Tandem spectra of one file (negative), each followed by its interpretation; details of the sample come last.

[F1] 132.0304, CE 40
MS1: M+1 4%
71.0139  15% = C3H3O2- (loss of CH3NO2),
72.0095  2%,
88.0408  100% = C3H6NO2- (loss of CO2),
114.0198  5% = C4H4NO3- (loss of H2O),
115.0039  41% = C4H3O4- (loss of NH3),
132.0305  46% = C4H6NO4- (precursor)
Call: Aspartic acid, NC(CC(=O)O)C(=O)O; C4H7NO4, [M-H]-. No standard was run. Class: Carboxylic acids and derivatives. Observed at 11.6 min.
Structure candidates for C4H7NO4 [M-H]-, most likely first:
  0.97 Aspartic acid, NC(CC(=O)O)C(=O)O
  0.03 none of these

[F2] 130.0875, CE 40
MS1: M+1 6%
60.0242  1%,
88.0408  3% = C3H6NO2- (loss of C3H6),
97.8526  1%,
130.0875  100% = C6H12NO2- (precursor)
Call: Composition C6H12NO2-; not identified further. Observed at 11.6 min.

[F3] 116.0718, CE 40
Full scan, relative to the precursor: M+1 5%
56.0325  1%,
59.0136  5% = C2H3O2- (loss of C3H7N),
72.0455  2% = C3H6NO- (loss of C2H4O),
73.0297  3% = C3H5O2- (loss of C2H5N),
74.0249  2% = C2H4NO2- (loss of C3H6),
90.0648  1%,
116.0719  100% = C5H10NO2- (precursor)
Call: Composition C5H10NO2-; not identified further. Observed at 11.6 min.

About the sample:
Organism or sample type: Mus musculus
Acquired on: Thermo Q Exactive Plus Orbitrap
Genotype: ApoE knockout
Material: bone marrow-derived macrophages
Treatment: untreated
Run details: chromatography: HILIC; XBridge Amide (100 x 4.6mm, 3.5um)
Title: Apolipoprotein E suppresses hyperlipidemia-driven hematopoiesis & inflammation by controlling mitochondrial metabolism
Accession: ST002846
